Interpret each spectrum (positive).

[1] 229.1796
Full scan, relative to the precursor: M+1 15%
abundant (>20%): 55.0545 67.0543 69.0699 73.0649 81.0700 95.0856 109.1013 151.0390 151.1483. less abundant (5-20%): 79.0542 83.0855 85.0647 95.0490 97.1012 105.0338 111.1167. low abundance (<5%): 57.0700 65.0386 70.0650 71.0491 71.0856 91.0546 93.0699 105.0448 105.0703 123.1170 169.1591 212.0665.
Ion C13H25O3+, likely [M+H]+ of C13H24O3; structure open. Estimated probability 0.76. Retention time: 463 s. CE 60.
Peak formulas, by exact mass: 55.0545 C4H7+; 67.0543 C5H7+; 69.0699 C5H9+; 73.0649 C4H9O+; 79.0542 C6H7+; 81.0700 C6H9+; 83.0855 C6H11+; 85.0647 C5H9O+; 93.0699 C7H9+; 95.0490 C6H7O+; 95.0856 C7H11+; 97.1012 C7H13+; 109.1013 C8H13+; 111.1167 C8H15+; 151.1483 C11H19+ loss of C2H6O3; 169.1591 C11H21O+ loss of C2H4O2

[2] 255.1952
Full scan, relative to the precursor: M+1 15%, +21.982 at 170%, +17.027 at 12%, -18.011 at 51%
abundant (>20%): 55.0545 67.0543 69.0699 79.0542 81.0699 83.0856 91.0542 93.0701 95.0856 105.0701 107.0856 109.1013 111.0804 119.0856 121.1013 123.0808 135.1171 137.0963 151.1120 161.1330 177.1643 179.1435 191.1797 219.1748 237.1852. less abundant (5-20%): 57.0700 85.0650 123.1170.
Ion formula C15H27O3+; adduct and structure open. Estimated probability 1.00. Retention time: 467 s. CE 60.
Peak formulas, by exact mass: 55.0545 C4H7+; 57.0700 C4H9+; 67.0543 C5H7+; 69.0699 C5H9+; 79.0542 C6H7+; 81.0699 C6H9+; 83.0856 C6H11+; 85.0650 C5H9O+; 91.0542 C7H7+; 93.0701 C7H9+; 95.0856 C7H11+; 105.0701 C8H9+; 107.0856 C8H11+; 109.1013 C8H13+; 111.0804 C7H11O+; 119.0856 C9H11+; 121.1013 C9H13+; 123.0808 C8H11O+; 123.1170 C9H15+; 135.1171 C10H15+; 137.0963 C9H13O+; 151.1120 C10H15O+; 161.1330 C12H17+ loss of C3H10O3; 177.1643 C13H21+ loss of C2H6O3; 179.1435 C12H19O+ loss of C3H8O2; 191.1797 C14H23+ loss of CH2O2 + H2O; 219.1748 C15H23O+ loss of 2 H2O; 237.1852 C15H25O2+ loss of H2O

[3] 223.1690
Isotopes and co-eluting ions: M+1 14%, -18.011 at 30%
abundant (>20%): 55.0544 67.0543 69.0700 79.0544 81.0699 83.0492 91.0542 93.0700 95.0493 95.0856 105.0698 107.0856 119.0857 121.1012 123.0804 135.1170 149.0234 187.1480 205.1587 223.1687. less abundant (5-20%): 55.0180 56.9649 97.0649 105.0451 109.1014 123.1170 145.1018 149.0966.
Ion formula C14H23O2+; adduct and structure open. Estimated probability 1.00. Retention time: 468 s. CE 60.
Peak formulas, by exact mass: 55.0180 C3H3O+; 55.0544 C4H7+; 67.0543 C5H7+; 69.0700 C5H9+; 79.0544 C6H7+; 81.0699 C6H9+; 83.0492 C5H7O+; 91.0542 C7H7+; 93.0700 C7H9+; 95.0493 C6H7O+; 95.0856 C7H11+; 97.0649 C6H9O+; 105.0698 C8H9+; 107.0856 C8H11+; 109.1014 C8H13+; 119.0857 C9H11+; 121.1012 C9H13+; 123.0804 C8H11O+; 123.1170 C9H15+; 135.1170 C10H15+ loss of C4H8O2; 145.1018 C11H13+ loss of C3H10O2; 149.0966 C10H13O+ loss of C4H10O; 187.1480 C14H19+ loss of 2 H2O; 205.1587 C14H21O+ loss of H2O; 223.1687 C14H23O2+ precursor

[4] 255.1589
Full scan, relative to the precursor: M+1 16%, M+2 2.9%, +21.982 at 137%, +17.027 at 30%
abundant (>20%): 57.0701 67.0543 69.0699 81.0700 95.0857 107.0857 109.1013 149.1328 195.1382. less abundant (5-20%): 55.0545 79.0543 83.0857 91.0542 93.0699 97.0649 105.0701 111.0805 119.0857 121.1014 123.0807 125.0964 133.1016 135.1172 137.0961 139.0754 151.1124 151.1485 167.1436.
Ion formula C14H23O4+; adduct and structure open. Estimated probability 0.99. Retention time: 471 s. CE 60.
Peak formulas, by exact mass: 55.0545 C4H7+; 57.0701 C4H9+; 67.0543 C5H7+; 69.0699 C5H9+; 79.0543 C6H7+; 81.0700 C6H9+; 83.0857 C6H11+; 91.0542 C7H7+; 93.0699 C7H9+; 95.0857 C7H11+; 97.0649 C6H9O+; 105.0701 C8H9+; 107.0857 C8H11+; 109.1013 C8H13+; 111.0805 C7H11O+; 119.0857 C9H11+; 121.1014 C9H13+; 123.0807 C8H11O+; 125.0964 C8H13O+; 133.1016 C10H13+; 135.1172 C10H15+; 137.0961 C9H13O+; 139.0754 C8H11O2+; 149.1328 C11H17+; 151.1124 C10H15O+; 151.1485 C11H19+; 167.1436 C11H19O+ loss of C3H4O3; 195.1382 C12H19O2+ loss of C2H4O2

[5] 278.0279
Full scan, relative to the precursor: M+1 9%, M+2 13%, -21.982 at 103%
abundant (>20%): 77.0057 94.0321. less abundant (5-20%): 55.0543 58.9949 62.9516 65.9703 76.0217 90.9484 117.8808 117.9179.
Ion C11H13NNaO2S2+, likely [M+Na]+ of C11H13NO2S2; structure open. Likely class: Benzothiazoles. Another ion of the same compound would help confirm this. Estimated probability 0.93. Retention time: 473 s. CE 60.
Peak formulas, by exact mass: 55.0543 C4H7+; 58.9949 C2H3S+; 76.0217 C2H6NS+; 77.0057 C2H5OS+; 94.0321 C2H8NOS+

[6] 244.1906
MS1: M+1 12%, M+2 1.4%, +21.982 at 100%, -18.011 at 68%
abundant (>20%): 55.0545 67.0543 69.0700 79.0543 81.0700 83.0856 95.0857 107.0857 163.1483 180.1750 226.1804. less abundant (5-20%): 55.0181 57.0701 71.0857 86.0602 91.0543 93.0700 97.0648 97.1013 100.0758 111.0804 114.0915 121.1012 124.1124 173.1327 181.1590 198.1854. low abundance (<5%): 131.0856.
Ion C13H26NO3+, likely [M+H]+ of C13H25NO3; structure open. Likely class: Fatty Acyls. Estimated probability 0.96. Retention time: 475 s. CE 60.
Structure candidates for C13H25NO3 [M+H]+, most likely first: 21% 13-amino-13-oxotridecanoic acid, NC(=O)CCCCCCCCCCCC(=O)O (in silico); 79% none of these
Peak formulas, by exact mass: 55.0181 C3H3O+; 55.0545 C4H7+; 57.0701 C4H9+; 67.0543 C5H7+; 69.0700 C5H9+; 71.0857 C5H11+; 79.0543 C6H7+; 81.0700 C6H9+; 83.0856 C6H11+; 86.0602 C4H8NO+; 91.0543 C7H7+; 93.0700 C7H9+; 95.0857 C7H11+; 97.0648 C6H9O+; 97.1013 C7H13+; 100.0758 C5H10NO+; 107.0857 C8H11+; 111.0804 C7H11O+; 114.0915 C6H12NO+; 121.1012 C9H13+; 124.1124 C8H14N+; 131.0856 C10H11+; 163.1483 C12H19+ loss of CH7NO3; 173.1327 C13H17+ loss of H9NO3; 180.1750 C12H22N+ loss of CH2O2 + H2O; 181.1590 C12H21O+ loss of CH5NO2; 198.1854 C12H24NO+ loss of CH2O2; 226.1804 C13H24NO2+ loss of H2O

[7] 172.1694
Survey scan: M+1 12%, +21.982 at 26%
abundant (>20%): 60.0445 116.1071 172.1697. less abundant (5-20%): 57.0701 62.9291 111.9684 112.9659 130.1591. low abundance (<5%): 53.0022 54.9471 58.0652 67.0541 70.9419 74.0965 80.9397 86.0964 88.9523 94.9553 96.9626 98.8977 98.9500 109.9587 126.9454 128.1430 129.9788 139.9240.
Ion C10H22NO+, likely [M+H]+ of C10H21NO; structure open. Likely class: Carboxylic acids and derivatives. Estimated probability 0.99. Retention time: 483 s. CE 60.
Structure candidates for C10H21NO [M+H]+, most likely first: 48% N,N-Dibutylacetamide, CCCCN(CCCC)C(C)=O; 52% none of these
Peak formulas, by exact mass: 57.0701 C4H9+; 60.0445 C2H6NO+; 74.0965 C4H12N+ loss of C6H10O; 116.1071 C6H14NO+ loss of C4H8; 130.1591 C8H20N+ loss of C2H2O; 172.1697 C10H22NO+ precursor

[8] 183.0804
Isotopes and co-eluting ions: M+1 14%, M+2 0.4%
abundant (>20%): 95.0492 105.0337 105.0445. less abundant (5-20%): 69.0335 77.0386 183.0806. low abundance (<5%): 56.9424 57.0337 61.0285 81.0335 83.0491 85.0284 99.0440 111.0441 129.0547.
Ion formula C13H11O+; adduct and structure open. Likely class: Benzene and substituted derivatives. Estimated probability 1.00. Retention time: 486 s. CE 60.
Peak formulas, by exact mass: 69.0335 C4H5O+; 77.0386 C6H5+; 95.0492 C6H7O+ loss of C7H4; 105.0337 C7H5O+ loss of C6H6; 183.0806 C13H11O+ precursor

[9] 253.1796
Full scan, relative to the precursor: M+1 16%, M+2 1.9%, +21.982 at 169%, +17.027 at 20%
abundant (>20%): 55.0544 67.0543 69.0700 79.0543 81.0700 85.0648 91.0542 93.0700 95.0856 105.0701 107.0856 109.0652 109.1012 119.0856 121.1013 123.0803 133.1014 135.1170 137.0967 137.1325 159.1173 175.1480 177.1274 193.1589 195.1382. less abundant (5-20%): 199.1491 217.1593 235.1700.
Ion C15H25O3+, likely [M+H]+ of C15H24O3; structure open. Estimated probability 0.71. Retention time: 500 s. CE 60.
Peak formulas, by exact mass: 55.0544 C4H7+; 67.0543 C5H7+; 69.0700 C5H9+; 79.0543 C6H7+; 81.0700 C6H9+; 85.0648 C5H9O+; 91.0542 C7H7+; 93.0700 C7H9+; 95.0856 C7H11+; 105.0701 C8H9+; 107.0856 C8H11+; 109.0652 C7H9O+; 109.1012 C8H13+; 119.0856 C9H11+; 121.1013 C9H13+; 123.0803 C8H11O+; 133.1014 C10H13+; 135.1170 C10H15+; 137.0967 C9H13O+; 137.1325 C10H17+; 159.1173 C12H15+ loss of C3H10O3; 175.1480 C13H19+ loss of C2H6O3; 177.1274 C12H17O+ loss of C3H8O2; 193.1589 C13H21O+ loss of C2H4O2; 195.1382 C12H19O2+ loss of C3H6O; 199.1491 C15H19+ loss of 3 H2O; 217.1593 C15H21O+ loss of 2 H2O; 235.1700 C15H23O2+ loss of H2O

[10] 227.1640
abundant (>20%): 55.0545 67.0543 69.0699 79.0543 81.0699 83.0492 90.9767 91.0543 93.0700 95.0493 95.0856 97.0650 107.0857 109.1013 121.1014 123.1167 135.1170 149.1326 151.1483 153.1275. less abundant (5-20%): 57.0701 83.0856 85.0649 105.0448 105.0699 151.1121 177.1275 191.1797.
C13H22O3, [M+H]+: Methyl dihydrojasmonate, cis-(+)- or an isomer (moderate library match). C(CCCC)C1C(=O)CCC1CC(=O)OC. Compound class: Fatty Acyls. Retention time: 509 s. CE 60.
Peak formulas, by exact mass: 55.0545 C4H7+; 57.0701 C4H9+; 67.0543 C5H7+; 69.0699 C5H9+; 79.0543 C6H7+; 81.0699 C6H9+; 83.0492 C5H7O+; 83.0856 C6H11+; 91.0543 C7H7+; 93.0700 C7H9+; 95.0493 C6H7O+; 95.0856 C7H11+; 97.0650 C6H9O+; 107.0857 C8H11+; 135.1170 C10H15+ loss of C3H8O3; 149.1326 C11H17+ loss of C2H6O3; 151.1121 C10H15O+ loss of C3H8O2; 153.1275 C10H17O+ loss of C3H6O2; 177.1275 C12H17O+ loss of CH6O2

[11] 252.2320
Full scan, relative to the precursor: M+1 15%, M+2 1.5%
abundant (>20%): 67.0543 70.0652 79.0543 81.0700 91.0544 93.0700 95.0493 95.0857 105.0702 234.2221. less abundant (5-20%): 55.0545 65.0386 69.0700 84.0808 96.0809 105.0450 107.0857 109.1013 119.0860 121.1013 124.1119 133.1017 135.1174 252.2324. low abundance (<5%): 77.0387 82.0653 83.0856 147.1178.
Ion C16H30NO+, likely [M+H]+ of C16H29NO; structure open. Estimated probability 0.86. Retention time: 511 s. CE 60.
Peak formulas, by exact mass: 55.0545 C4H7+; 65.0386 C5H5+; 67.0543 C5H7+; 69.0700 C5H9+; 70.0652 C4H8N+; 77.0387 C6H5+; 79.0543 C6H7+; 81.0700 C6H9+; 82.0653 C5H8N+; 84.0808 C5H10N+; 91.0544 C7H7+; 93.0700 C7H9+; 95.0493 C6H7O+; 95.0857 C7H11+; 96.0809 C6H10N+; 105.0702 C8H9+; 107.0857 C8H11+; 109.1013 C8H13+; 119.0860 C9H11+; 121.1013 C9H13+; 124.1119 C8H14N+; 133.1017 C10H13+; 135.1174 C10H15+; 234.2221 C16H28N+ loss of H2O; 252.2324 C16H30NO+ precursor

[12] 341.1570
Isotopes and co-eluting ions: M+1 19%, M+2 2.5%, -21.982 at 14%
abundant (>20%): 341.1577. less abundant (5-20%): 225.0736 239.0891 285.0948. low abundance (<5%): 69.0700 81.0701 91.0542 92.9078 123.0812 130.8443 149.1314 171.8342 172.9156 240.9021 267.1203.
Ion C15H26NaO7+, likely [M+Na]+ of C15H26O7; structure open. Estimated probability 0.96. Retention time: 516 s. CE 60.
Peak formulas, by exact mass: 69.0700 C5H9+; 81.0701 C6H9+; 91.0542 C7H7+; 123.0812 C8H11O+; 225.0736 C9H14NaO5+; 239.0891 C10H16NaO5+; 267.1203 C12H20NaO5+ loss of C3H6O2; 285.0948 C11H18NaO7+ loss of C4H8; 341.1577 C15H26NaO7+ precursor

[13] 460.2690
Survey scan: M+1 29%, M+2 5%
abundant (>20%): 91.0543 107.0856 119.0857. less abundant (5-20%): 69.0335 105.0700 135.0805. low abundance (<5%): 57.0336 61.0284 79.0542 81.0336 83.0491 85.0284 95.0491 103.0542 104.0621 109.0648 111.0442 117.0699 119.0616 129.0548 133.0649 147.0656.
Formula only (level 4): ion C26H38NO6+; adduct uncertain. Retention time: 527 s. CE 60.
Peak formulas, by exact mass: 69.0335 C4H5O+; 91.0543 C7H7+; 105.0700 C8H9+; 107.0856 C8H11+; 119.0857 C9H11+; 135.0805 C9H11O+

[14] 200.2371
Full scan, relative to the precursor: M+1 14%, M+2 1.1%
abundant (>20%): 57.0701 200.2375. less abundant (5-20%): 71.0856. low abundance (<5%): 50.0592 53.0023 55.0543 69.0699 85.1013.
Ion formula C13H30N+; adduct and structure open. Likely class: Organonitrogen compounds. Estimated probability 1.00. Retention time: 528 s. CE 60.
Peak formulas, by exact mass: 57.0701 C4H9+; 71.0856 C5H11+; 85.1013 C6H13+; 200.2375 C13H30N+ precursor

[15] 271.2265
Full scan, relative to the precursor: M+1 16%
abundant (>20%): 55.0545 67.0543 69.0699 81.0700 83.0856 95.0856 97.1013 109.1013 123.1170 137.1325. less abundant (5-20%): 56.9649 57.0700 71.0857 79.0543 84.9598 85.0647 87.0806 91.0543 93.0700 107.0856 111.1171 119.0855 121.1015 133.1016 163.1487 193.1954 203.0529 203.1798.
Ion formula C16H31O3+; adduct and structure open. Estimated probability 1.00. Retention time: 535 s. CE 60.
Peak formulas, by exact mass: 55.0545 C4H7+; 57.0700 C4H9+; 67.0543 C5H7+; 69.0699 C5H9+; 71.0857 C5H11+; 79.0543 C6H7+; 81.0700 C6H9+; 83.0856 C6H11+; 85.0647 C5H9O+; 87.0806 C5H11O+; 91.0543 C7H7+; 93.0700 C7H9+; 95.0856 C7H11+; 97.1013 C7H13+; 107.0856 C8H11+; 109.1013 C8H13+; 111.1171 C8H15+; 119.0855 C9H11+; 121.1015 C9H13+; 123.1170 C9H15+; 133.1016 C10H13+; 137.1325 C10H17+; 193.1954 C14H25+ loss of C2H6O3; 203.1798 C15H23+ loss of CH8O3

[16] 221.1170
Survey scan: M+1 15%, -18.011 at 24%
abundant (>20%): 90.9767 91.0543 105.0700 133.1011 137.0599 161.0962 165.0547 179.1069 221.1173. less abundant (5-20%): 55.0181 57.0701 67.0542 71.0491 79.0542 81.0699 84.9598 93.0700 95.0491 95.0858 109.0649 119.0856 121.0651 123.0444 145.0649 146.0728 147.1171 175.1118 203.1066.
Ion formula C13H17O3+; adduct and structure open. Estimated probability 1.00. Retention time: 538 s. CE 60.
Peak formulas, by exact mass: 55.0181 C3H3O+; 57.0701 C4H9+; 67.0542 C5H7+; 71.0491 C4H7O+; 79.0542 C6H7+; 81.0699 C6H9+; 91.0543 C7H7+; 93.0700 C7H9+; 95.0491 C6H7O+; 95.0858 C7H11+; 105.0700 C8H9+; 109.0649 C7H9O+; 119.0856 C9H11+; 121.0651 C8H9O+; 123.0444 C7H7O2+ loss of C6H10O; 133.1011 C10H13+ loss of C3H4O3; 137.0599 C8H9O2+ loss of C5H8O; 145.0649 C10H9O+ loss of C3H8O2; 146.0728 C10H10O+•; 147.1171 C11H15+ loss of C2H2O3; 161.0962 C11H13O+ loss of C2H4O2; 165.0547 C9H9O3+ loss of C4H8; 175.1118 C12H15O+ loss of CH2O2; 179.1069 C11H15O2+ loss of C2H2O; 203.1066 C13H15O2+ loss of H2O; 221.1173 C13H17O3+ precursor

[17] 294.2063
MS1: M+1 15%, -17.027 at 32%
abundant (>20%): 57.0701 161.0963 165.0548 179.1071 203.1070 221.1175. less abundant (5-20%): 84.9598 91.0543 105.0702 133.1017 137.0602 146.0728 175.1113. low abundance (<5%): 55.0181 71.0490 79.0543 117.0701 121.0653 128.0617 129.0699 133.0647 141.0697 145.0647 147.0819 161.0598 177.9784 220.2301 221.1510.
Ion formula C17H28NO3+; adduct and structure open. Estimated probability 1.00. Retention time: 539 s. CE 60.
Peak formulas, by exact mass: 55.0181 C3H3O+; 57.0701 C4H9+; 79.0543 C6H7+; 91.0543 C7H7+; 105.0702 C8H9+; 117.0701 C9H9+; 133.1017 C10H13+; 137.0602 C8H9O2+; 161.0963 C11H13O+; 165.0548 C9H9O3+; 175.1113 C12H15O+; 179.1071 C11H15O2+; 221.1175 C13H17O3+ loss of C4H11N

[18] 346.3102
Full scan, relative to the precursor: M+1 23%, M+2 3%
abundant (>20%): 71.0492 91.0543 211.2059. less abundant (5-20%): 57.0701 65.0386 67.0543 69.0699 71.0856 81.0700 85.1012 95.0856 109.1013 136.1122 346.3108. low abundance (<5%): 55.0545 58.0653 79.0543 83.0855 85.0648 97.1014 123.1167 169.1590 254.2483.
Ion C23H40NO+, likely [M]+ of C23H40NO; structure open. Estimated probability 0.74. Retention time: 540 s. CE 60.
Structure candidates for C23H40NO [M]+, most likely first: 19% CCCCCCCCCC(=O)CCCC[N+](C)(C)Cc1ccccc1 (in silico); 81% none of these
Peak formulas, by exact mass: 57.0701 C4H9+; 65.0386 C5H5+; 67.0543 C5H7+; 69.0699 C5H9+; 71.0492 C4H7O+; 71.0856 C5H11+; 81.0700 C6H9+; 85.1012 C6H13+; 91.0543 C7H7+; 95.0856 C7H11+; 109.1013 C8H13+; 136.1122 C9H14N+; 211.2059 C14H27O+; 346.3108 C23H40NO+ precursor

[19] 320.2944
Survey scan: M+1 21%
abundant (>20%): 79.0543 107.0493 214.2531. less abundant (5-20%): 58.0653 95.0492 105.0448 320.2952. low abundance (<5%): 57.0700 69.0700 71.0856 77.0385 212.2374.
Ion C21H38NO+, likely [M]+ of C21H38NO; structure open. Estimated probability 0.84. Retention time: 543 s. CE 60.
Structure candidates for C21H38NO [M]+, most likely first: 15% dodecyl-[(3-hydroxyphenyl)methyl]-dimethylazanium, CCCCCCCCCCCC[N+](C)(C)Cc1cccc(O)c1; 14% CCCCCCCCCCCC[N+](C)(C)Cc1ccc(O)cc1 (in silico); 12% dodecyl-[(2-hydroxyphenyl)methyl]-dimethylazanium, CCCCCCCCCCCC[N+](C)(C)Cc1ccccc1O; 59% none of these
Peak formulas, by exact mass: 58.0653 C3H8N+; 79.0543 C6H7+; 95.0492 C6H7O+; 107.0493 C7H7O+; 212.2374 C14H30N+; 214.2531 C14H32N+; 320.2952 C21H38NO+ precursor

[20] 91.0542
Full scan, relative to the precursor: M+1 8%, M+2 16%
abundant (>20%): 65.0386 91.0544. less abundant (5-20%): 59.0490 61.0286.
Ion formula C7H7+; adduct and structure open. May be an in-source fragment. Estimated probability 0.98. Retention time: 543 s. CE 60.
Peak formulas, by exact mass: 65.0386 C5H5+ loss of C2H2; 91.0544 C7H7+ precursor

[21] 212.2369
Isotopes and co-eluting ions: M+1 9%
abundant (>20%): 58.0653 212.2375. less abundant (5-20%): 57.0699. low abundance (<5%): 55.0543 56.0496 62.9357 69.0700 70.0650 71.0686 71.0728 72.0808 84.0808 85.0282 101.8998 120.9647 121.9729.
Ion formula C14H30N+; adduct and structure open. Estimated probability 0.91. Retention time: 544 s. CE 60.
Structure candidates, most likely first: 11% CCCCCCCCC1CCC[N+]1(C)C as [M]+ (in silico); 5% CCCCCCCCCCC1C[N+]1(C)C as [M]+ (in silico); 3% 1-(dimethylamino)dodecan-2-ol, CCCCCCCCCCC(O)CN(C)C as [M+H-H2O]+; 81% none of these
Peak formulas, by exact mass: 57.0699 C4H9+; 58.0653 C3H8N+; 70.0650 C4H8N+; 72.0808 C4H10N+; 212.2375 C14H30N+ precursor

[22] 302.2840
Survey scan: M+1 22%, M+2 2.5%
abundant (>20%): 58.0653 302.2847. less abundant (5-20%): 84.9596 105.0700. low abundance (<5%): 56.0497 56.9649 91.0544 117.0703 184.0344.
Ion formula C21H36N+; adduct and structure open. Estimated probability 0.99. Retention time: 548 s. CE 60.
Peak formulas, by exact mass: 58.0653 C3H8N+; 105.0700 C8H9+; 302.2847 C21H36N+ precursor

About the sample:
Instrument: Thermo Q Exactive Orbitrap
Study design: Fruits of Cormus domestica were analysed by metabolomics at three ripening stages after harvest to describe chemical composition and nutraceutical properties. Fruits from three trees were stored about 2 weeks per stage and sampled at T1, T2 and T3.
Run type: pooled QC
Method: positive mode, data-dependent top5 MS2
Run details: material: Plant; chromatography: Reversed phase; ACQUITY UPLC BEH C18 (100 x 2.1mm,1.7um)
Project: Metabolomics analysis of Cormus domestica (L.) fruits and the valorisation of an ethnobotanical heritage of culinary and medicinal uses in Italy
